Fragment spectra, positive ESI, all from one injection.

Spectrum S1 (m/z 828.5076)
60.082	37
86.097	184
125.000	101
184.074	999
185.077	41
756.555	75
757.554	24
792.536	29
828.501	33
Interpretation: Not annotated. Eluted at 11.0 min.

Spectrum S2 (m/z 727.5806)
59.061	110	C2H7N2+
86.097	200	C5H12N+
91.930	32
119.086	166	C9H11+
125.000	108	C2H6O4P+
184.074	999	C5H15NO4P+
216.272	22
Interpretation: Likely formula C41H79N2O6P ([M+H]+, ion C41H80N2O6P+). Likely class: Sphingolipids. Confidence 0.98. Eluted at 11.4 min.

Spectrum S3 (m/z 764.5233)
59.061	92
67.055	346	C5H7+
69.071	66	C5H9+
79.055	181	C6H7+
81.071	333	C6H9+
88.113	105	C5H14N+
91.055	197	C7H7+
91.930	397
93.070	177	C7H9+
95.086	281	C7H11+
102.128	103	C6H16N+
105.070	99	C8H9+
107.086	90	C8H11+
109.102	47	C8H13+
119.086	171	C9H11+
121.102	74	C9H13+
123.118	57	C9H15+
135.117	71	C10H15+
176.822	43
203.180	57	C15H23+
337.275	222	C21H37O3+
373.828	41
492.595	50
581.584	45
623.413	77	C35H60O7P+
623.505	999
624.506	291
Interpretation: [M+H]+ of PE 38:6, C43H74NO8P (rule-based lipid annotation). Only the total of carbons and double bonds is known. Eluted at 11.8 min.

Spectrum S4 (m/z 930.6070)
67.055	121	C5H7+
69.071	29
71.086	133	C5H11+
79.055	80	C6H7+
81.071	162	C6H9+
83.086	70	C6H11+
85.102	86	C6H13+
86.097	186	C5H12N+
91.055	139	C7H7+
91.932	126
93.071	94	C7H9+
95.086	162	C7H11+
97.102	30
104.108	27
105.071	78	C8H9+
109.102	70	C8H13+
117.070	42	C9H9+
119.086	69	C9H11+
125.000	76	C2H6O4P+
131.086	86	C10H11+
135.117	23
145.102	31
184.074	952	C5H15NO4P+
286.991	261
341.305	37
409.316	20
514.172	20
653.551	999
654.554	452
Interpretation: Formula only (level 4): ion C49H89NO13P+; adduct uncertain. Eluted at 12.2 min.

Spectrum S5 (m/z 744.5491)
60.082	31
86.097	193	C5H12N+
91.929	21
125.000	108	C2H6O4P+
184.074	999	C5H15NO4P+
185.078	36
744.553	101	C41H79NO8P+ (precursor)
Interpretation: Likely formula C41H78NO8P ([M+H]+, ion C41H79NO8P+). Likely class: Glycerophospholipids. Confidence 0.98. Eluted at 12.3 min.

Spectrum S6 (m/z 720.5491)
60.082	33
86.097	185	C5H12N+
125.000	101	C2H6O4P+
184.074	999	C5H15NO4P+
185.077	98
186.078	38
720.552	65	C39H79NO8P+ (precursor)
Interpretation: Ion formula C39H79NO8P+; adduct and structure open. Likely class: Glycerophospholipids. Confidence 1.00. Eluted at 12.6 min.

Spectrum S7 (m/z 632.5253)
55.055	174	C4H7+
67.055	734	C5H7+
69.071	466	C5H9+
79.055	406	C6H7+
81.071	972	C6H9+
83.086	317	C6H11+
91.055	293	C7H7+
91.932	173
93.071	557	C7H9+
95.086	831	C7H11+
97.102	174	C7H13+
102.128	128
105.070	240	C8H9+
107.086	324	C8H11+
109.102	285	C8H13+
119.086	271	C9H11+
121.102	342	C9H13+
123.117	120	C9H15+
131.086	158	C10H11+
133.102	205	C10H13+
135.117	141	C10H15+
145.102	136	C11H13+
147.117	164	C11H15+
161.133	173	C12H17+
163.148	206	C12H19+
173.133	125	C13H17+
243.210	223	C18H27+
261.222	211	C18H29O+
311.258	223	C19H35O3+
335.259	479	C21H35O3+
337.274	999	C21H37O3+
338.278	154
339.290	303	C21H39O3+
597.491	496	C39H65O4+ loss of H2O + NH3
598.490	127	C38H64NO4+ loss of CH6O
615.498	163	C39H67O5+ loss of NH3
Interpretation: Ion formula C39H70NO5+; adduct and structure open. Likely class: Glycerolipids. Confidence 1.00. Eluted at 12.9 min.

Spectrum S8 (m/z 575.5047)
55.055	65	C4H7+
57.071	153	C4H9+
59.061	22
63.946	43
67.055	336	C5H7+
69.071	209	C5H9+
71.086	165	C5H11+
79.055	95	C6H7+
81.071	441	C6H9+
83.086	172	C6H11+
85.102	91	C6H13+
91.055	47	C7H7+
91.929	18
93.071	111	C7H9+
95.086	439	C7H11+
97.066	20	C6H9O+
97.102	96	C7H13+
105.070	28	C8H9+
107.086	58	C8H11+
109.102	189	C8H13+
111.117	30	C8H15+
119.086	23	C9H11+
121.102	87	C9H13+
123.117	91	C9H15+
133.102	37	C10H13+
135.117	58	C10H15+
137.133	27	C10H17+
147.117	26	C11H15+
149.133	24	C11H17+
161.133	22	C12H17+
239.238	24	C16H31O+
263.237	33	C18H31O+
313.275	31
336.248	39
337.251	19
575.505	999	C37H67O4+ (precursor)
Interpretation: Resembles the [M+H-H2O]+ spectrum of DG 34:1 (m/z 577.5190); the precursor differs by -H2. That gives C37H67O4+. The formula is firmer than the structure. Eluted at 13.5 min.

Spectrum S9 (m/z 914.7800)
67.055	708	C5H7+
69.071	399	C5H9+
71.086	122	C5H11+
79.055	412	C6H7+
81.071	999	C6H9+
83.086	287	C6H11+
91.055	213	C7H7+
91.928	138
93.071	619	C7H9+
95.086	975	C7H11+
97.102	136	C7H13+
105.070	258	C8H9+
107.086	424	C8H11+
109.102	421	C8H13+
119.086	211	C9H11+
121.102	409	C9H13+
123.117	196	C9H15+
131.086	178	C10H11+
133.102	196	C10H13+
135.117	242	C10H15+
145.102	156	C11H13+
147.117	130	C11H15+
149.133	242	C11H17+
159.117	106	C12H15+
161.133	126	C12H17+
163.148	108	C12H19+
173.133	107	C13H17+
184.074	227
243.211	178	C18H27+
261.222	462	C18H29O+
597.491	428	C39H65O4+
598.490	128	C38H64NO4+
599.502	331	C39H67O4+
601.518	329	C39H69O4+
879.746	851	C57H99O6+ loss of H2O + NH3
880.748	329
Interpretation: Ion formula C57H104NO7+; adduct and structure open. Likely class: Glycerolipids. Confidence 0.96. Eluted at 14.7 min.

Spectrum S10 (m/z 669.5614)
57.071	155	C4H9+
59.061	93
60.045	647
67.055	181	C5H7+
69.071	185	C5H9+
71.086	178	C5H11+
81.071	430	C6H9+
83.086	163	C6H11+
85.102	97	C6H13+
91.929	98
93.071	170	C7H9+
95.086	468	C7H11+
97.102	125	C7H13+
105.071	139	C8H9+
107.086	159	C8H11+
109.102	265	C8H13+
119.086	134	C9H11+
121.102	203	C9H13+
123.118	175	C9H15+
133.101	163	C10H13+
135.117	330	C10H15+
147.117	483	C11H15+
149.133	202	C11H17+
161.133	357	C12H17+
175.149	173	C13H19+
264.269	221
265.273	87
282.280	276
300.291	157
301.217	89
369.352	999	C27H45+
370.355	202
552.610	280
650.644	300
651.647	379
669.554	212	C42H78KO3+ (precursor)
Interpretation: Ion formula C42H78KO3+; adduct and structure open. This ion alone may not settle the call. Confidence 0.90. Eluted at 14.8 min.

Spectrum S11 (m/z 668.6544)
57.071	230	C4H9+
59.061	556
60.045	999	C2H6NO+
67.055	162	C5H7+
69.071	179	C5H9+
71.086	210	C5H11+
79.055	80	C6H7+
81.071	300	C6H9+
82.066	139	C5H8N+
83.086	243	C6H11+
88.113	90	C5H14N+
91.928	181
91.934	188
93.071	198	C7H9+
95.086	313	C7H11+
97.102	83	C7H13+
107.086	78	C8H11+
109.102	230	C8H13+
123.117	140	C9H15+
135.118	81	C10H15+
147.117	182	C11H15+
149.133	82	C11H17+
161.132	179	C12H17+
252.269	158	C17H34N+
264.269	888	C18H34N+
265.274	456
282.280	660	C18H36NO+
300.290	318	C18H38NO2+
318.300	186	C18H40NO3+
369.352	672
552.609	270	C37H78NO+
632.632	170
649.629	88
650.645	994	C42H84NO3+ loss of H2O
651.647	255
668.657	698	C42H86NO4+ (precursor)
Interpretation: Likely formula C42H85NO4 ([M+H]+, ion C42H86NO4+). Likely class: Sphingolipids. Confidence 0.95. Eluted at 14.9 min.

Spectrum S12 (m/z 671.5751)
57.071	85	C4H9+
59.061	72
67.055	118	C5H7+
69.071	175	C5H9+
71.086	120	C5H11+
73.029	61	C3H5O2+
81.071	310	C6H9+
83.086	151	C6H11+
85.102	66	C6H13+
91.055	81	C7H7+
91.931	95
93.071	176	C7H9+
95.086	438	C7H11+
97.102	110	C7H13+
105.070	161	C8H9+
107.086	141	C8H11+
109.102	265	C8H13+
111.117	80	C8H15+
119.086	184	C9H11+
121.102	170	C9H13+
123.117	122	C9H15+
133.101	205	C10H13+
135.117	257	C10H15+
145.102	66	C11H13+
147.117	499	C11H15+
149.133	144	C11H17+
161.133	353	C12H17+
163.148	60	C12H19+
175.148	145	C13H19+
189.164	76	C14H21+
215.180	89	C16H23+
243.211	86	C18H27+
303.233	141
369.352	999	C27H45+
370.355	230
671.582	167	C42H80KO3+ (precursor)
Interpretation: Ion formula C42H80KO3+; adduct and structure open. This ion alone may not settle the call. Confidence 0.91. Eluted at 15.0 min.

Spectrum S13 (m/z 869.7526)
67.055	87	C5H7+
69.071	66	C5H9+
71.086	65	C5H11+
79.055	11	C6H7+
81.071	119	C6H9+
83.086	76	C6H11+
85.102	58	C6H13+
86.097	38	C5H12N+
91.931	36
93.071	19	C7H9+
95.086	148	C7H11+
97.102	71	C7H13+
107.086	11	C8H11+
109.102	111	C8H13+
111.118	16	C8H15+
121.102	15	C9H13+
123.118	47	C9H15+
125.001	15	C2H6O4P+
135.117	18	C10H15+
137.133	18	C10H17+
149.883	9
184.074	167	C5H15NO4P+
185.079	12
207.032	9
264.270	12	C18H34N+
413.160	9
565.524	55
573.490	13
577.522	48
587.504	22
591.540	48
599.503	41
613.518	43
851.659	20
852.644	13
869.759	999	C51H102N2O6P+ (precursor)
Interpretation: Fragments are those of a sphingomyelin. Mass fits SM 46:2;O2, C51H101N2O6P, as [M+H]+. Sum composition; the individual chains are not resolved. Eluted at 16.9 min.

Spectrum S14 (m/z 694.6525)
55.055	34
57.071	56	C4H9+
59.061	278
67.055	43	C5H7+
69.071	102	C5H9+
71.086	54	C5H11+
81.071	163	C6H9+
83.086	92	C6H11+
85.102	39
91.931	173
93.070	39
95.086	222	C7H11+
97.102	78	C7H13+
102.129	106
105.071	46	C8H9+
107.086	105	C8H11+
109.102	159	C8H13+
111.118	29
119.086	100	C9H11+
121.102	100	C9H13+
123.117	52	C9H15+
133.101	42	C10H13+
135.117	156	C10H15+
137.133	30
147.117	329	C11H15+
148.121	29
149.133	130	C11H17+
161.133	252	C12H17+
175.149	148	C13H19+
189.164	56	C14H21+
201.164	49	C15H21+
215.179	42	C16H23+
243.211	29
261.257	30
397.384	999	C29H49+
398.388	207
Interpretation: Ion formula C47H84NO2+; adduct and structure open. Confidence 0.99. Eluted at 17.3 min.

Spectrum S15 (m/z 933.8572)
67.009	31
67.055	33
71.086	41	C5H11+
81.071	70	C6H9+
83.086	37
88.113	999	C5H14N+
89.116	38
91.929	193
95.086	140	C7H11+
102.128	69	C6H16N+
109.101	63	C8H13+
121.102	46	C9H13+
128.952	34
151.880	29
164.802	36
184.073	52
383.947	31
633.576	51	C36H77N2O6+
634.580	45	C40H76NO4+
660.599	53	C42H78NO4+
Interpretation: Ion formula C58H113N2O6+; adduct and structure open. This ion alone may not settle the call. Confidence 0.94. Eluted at 17.3 min.

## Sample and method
Organism or sample type: Homo sapiens
Instrument: Q-Exactive
Preparation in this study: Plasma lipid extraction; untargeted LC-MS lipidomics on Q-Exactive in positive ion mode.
Material: plasma
Method: positive mode LC-MS, Q-Exactive
Clinical group: normal control
Study: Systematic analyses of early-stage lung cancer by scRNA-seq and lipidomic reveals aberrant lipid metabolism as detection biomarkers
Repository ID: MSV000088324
